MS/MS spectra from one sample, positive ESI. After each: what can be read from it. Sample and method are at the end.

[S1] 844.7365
- 844.7397 ... 100 = C53H98NO6+ precursor
- 547.4734 ... 55 = C35H63O4+
- 599.5030 ... 34 = C39H67O4+
- 827.7112 ... 13 = C53H95O6+ loss of NH3
- 545.4550 ... 6 = C35H61O4+
- 601.5227 ... 4 = C39H69O4+
- 573.4882 ... 4 = C37H65O4+
- 575.5027 ... 3 = C37H67O4+
- 549.4846 ... 3
- 523.4722 ... 3 = C33H63O4+
- 571.4725 ... 3 = C37H63O4+
- 809.6976 ... 2
- 263.2368 ... 2
[M+NH4]+ of TG 50:4, C53H94O6 (rule-based lipid annotation). Retention time: 11.2 min.

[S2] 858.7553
- 858.7589 ... 100 = C54H100NO6+ precursor
- 561.4879 ... 15 = C36H65O4+
- 575.5035 ... 10 = C37H67O4+
- 599.5048 ... 9 = C39H67O4+
- 602.5204 ... 7
- 551.5020 ... 6 = C35H67O4+
- 601.5148 ... 5
- 549.4851 ... 4
- 841.7281 ... 4 = C54H97O6+ loss of NH3
- 577.5221 ... 3 = C37H69O4+
- 603.5356 ... 3 = C39H71O4+
- 840.7498 ... 2
- 576.5077 ... 2
- 559.4728 ... 1 = C36H63O4+
triacylglycerol; TG 51:4; C54H96O6; [M+NH4]+. Retention time: 11.2 min.

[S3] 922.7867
- 922.7850 ... 100 = C59H104NO6+ precursor
- 601.5192 ... 23 = C39H69O4+
- 625.5173 ... 10 = C41H69O4+
- 905.7590 ... 8 = C59H101O6+ loss of NH3
- 575.5027 ... 6 = C37H67O4+
- 623.5048 ... 6 = C41H67O4+
- 599.5027 ... 3 = C39H67O4+
- 649.5202 ... 3 = C43H69O4+
- 577.5178 ... 2 = C37H69O4+
- 337.2753 ... 2 = C21H37O3+
- 287.2370 ... 1 = C20H31O+
- 339.2892 ... 1 = C21H39O3+
- 269.2263 ... 1 = C20H29+
- 203.1794 ... 1
triacylglycerol; TG 56:7; C59H100O6; [M+NH4]+. Only the total of carbons and double bonds is known. Retention time: 11.2 min.

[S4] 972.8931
- 972.8939 ... 100 = C62H118NO6+ precursor
- 601.5179 ... 34 = C39H69O4+
- 673.6114 ... 34 = C44H81O4+
- 675.6270 ... 34 = C44H83O4+
- 955.8666 ... 5 = C62H115O6+ loss of NH3
- 701.6432 ... 2 = C46H85O4+
- 573.4862 ... 2 = C37H65O4+
- 603.5340 ... 1
- 687.6260 ... 1
- 587.5025 ... 1
- 263.2367 ... 1
- 699.6256 ... 1
- 937.8580 ... 1
[M+NH4]+ of TG 59:3, C62H114O6 (rule-based lipid annotation). Retention time: 11.2 min.

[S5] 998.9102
- 998.9093 ... 100 = C64H120NO6+ precursor
- 701.6432 ... 46 = C46H85O4+
- 599.5020 ... 24 = C39H67O4+
- 981.8821 ... 15 = C64H117O6+ loss of NH3
- 699.6261 ... 4 = C46H83O4+
- 601.5179 ... 4 = C39H69O4+
- 627.5334 ... 1
- 703.6590 ... 1
- 675.6262 ... 1
[M+NH4]+ of TG 61:4, C64H116O6 (rule-based lipid annotation). Retention time: 11.2 min.

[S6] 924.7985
- 924.7994 ... 100 = C59H106NO6+ precursor
- 603.5325 ... 16 = C39H71O4+
- 907.7745 ... 13 = C59H103O6+ loss of NH3
- 627.5328 ... 12 = C41H71O4+
- 625.5184 ... 12 = C41H69O4+
- 651.5320 ... 8 = C43H71O4+
- 577.5181 ... 7 = C37H69O4+
- 575.5018 ... 6 = C37H67O4+
- 601.5182 ... 6 = C39H69O4+
- 908.7784 ... 3
- 599.5016 ... 3 = C39H67O4+
- 623.5067 ... 2 = C41H67O4+
- 602.5264 ... 2
- 339.2900 ... 1 = C21H39O3+
Level 3: TG 56:6 | C59H102O6 | [M+NH4]+. Retention time: 11.3 min.

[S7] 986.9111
- 986.9113 ... 100 = C63H120NO6+ precursor
- 687.6289 ... 73 = C45H83O4+
- 689.6443 ... 72 = C45H85O4+
- 601.5194 ... 68 = C39H69O4+
- 969.8853 ... 15 = C63H117O6+ loss of NH3
- 713.6453 ... 15 = C47H85O4+
- 575.5037 ... 14 = C37H67O4+
- 603.5347 ... 13 = C39H71O4+
- 685.6136 ... 7 = C45H81O4+
- 983.7801 ... 3
- 263.2380 ... 3
- 951.8741 ... 2
- 425.3989 ... 2
- 629.5487 ... 2
triacylglycerol; TG 60:3; C63H116O6; [M+NH4]+. Sum composition; the individual chains are not resolved. Retention time: 11.3 min.

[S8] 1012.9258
- 1012.9268 ... 100 = C65H122NO6+ precursor
- 713.6448 ... 44 = C47H85O4+
- 715.6599 ... 41 = C47H87O4+
- 601.5193 ... 41 = C39H69O4+
- 995.8997 ... 12 = C65H119O6+ loss of NH3
- 603.5339 ... 2
- 629.5492 ... 2
- 1009.7103 ... 1
- 977.8897 ... 1
- 685.6126 ... 1
- 991.8647 ... 1
- 377.3783 ... 1
- 263.2369 ... 1
- 599.5047 ... 1
Lipid: TG 62:4 (C65H118O6, [M+NH4]+). Retention time: 11.3 min.

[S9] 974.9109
- 974.9111 ... 100 = C62H120NO6+ precursor
- 675.6285 ... 51 = C44H83O4+
- 603.5349 ... 33 = C39H71O4+
- 677.6439 ... 17 = C44H85O4+
- 701.6439 ... 11 = C46H85O4+
- 575.5037 ... 10 = C37H67O4+
- 673.6122 ... 9 = C44H81O4+
- 589.5179 ... 4 = C38H69O4+
- 687.6281 ... 3 = C45H83O4+
- 957.8835 ... 2
- 971.8220 ... 1
- 703.6596 ... 1
- 689.6412 ... 1
- 577.5196 ... 1
Level 3: TG 59:2 | C62H116O6 | [M+NH4]+. Retention time: 11.4 min.

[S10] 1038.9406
- 1038.9426 ... 100 = C67H124NO6+ precursor
- 741.6754 ... 24 = C49H89O4+
- 599.5030 ... 13 = C39H67O4+
- 1021.9152 ... 12 = C67H121O6+ loss of NH3
- 689.6432 ... 4 = C45H85O4+
- 739.6560 ... 3
- 627.5329 ... 2 = C41H71O4+
- 715.6626 ... 2 = C47H87O4+
- 653.5526 ... 2 = C43H73O4+
- 743.6956 ... 1 = C49H91O4+
- 675.6259 ... 1 = C44H83O4+
- 1003.9114 ... 1 = C67H119O5+ loss of H2O + NH3
- 980.8685 ... 1
- 677.6484 ... 1
C67H124NO6+; most likely C67H120O6 as [M+NH4]+. No structure assigned. Class: Glycerolipids. Retention time: 11.4 min.

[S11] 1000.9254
- 1000.9275 ... 100 = C64H122NO6+ precursor
- 601.5188 ... 28 = C39H69O4+
- 701.6442 ... 28 = C46H85O4+
- 703.6599 ... 26 = C46H87O4+
- 983.9008 ... 4 = C64H119O6+ loss of NH3
- 687.6326 ... 1
- 615.5355 ... 1
- 263.2384 ... 1
- 965.8906 ... 1
- 997.7419 ... 1
triacylglycerol; TG 61:3; C64H118O6; [M+NH4]+. Retention time: 11.5 min.

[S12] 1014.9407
- 1014.9423 ... 100 = C65H124NO6+ precursor
- 715.6599 ... 54 = C47H87O4+
- 603.5347 ... 34 = C39H71O4+
- 717.6749 ... 11 = C47H89O4+
- 713.6453 ... 8 = C47H85O4+
- 997.9132 ... 5 = C65H121O6+ loss of NH3
- 741.6759 ... 4 = C49H89O4+
- 575.5035 ... 4 = C37H67O4+
- 601.5185 ... 3 = C39H69O4+
- 687.6284 ... 2 = C45H83O4+
- 631.5661 ... 2
- 1011.7282 ... 1
- 993.8804 ... 1
- 629.5503 ... 1
triacylglycerol; TG 62:3; C65H120O6; [M+NH4]+. Retention time: 11.5 min.

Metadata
Source given for the study: Homo sapiens/Rattus norvegicus
Method: QTOF positive mode
Data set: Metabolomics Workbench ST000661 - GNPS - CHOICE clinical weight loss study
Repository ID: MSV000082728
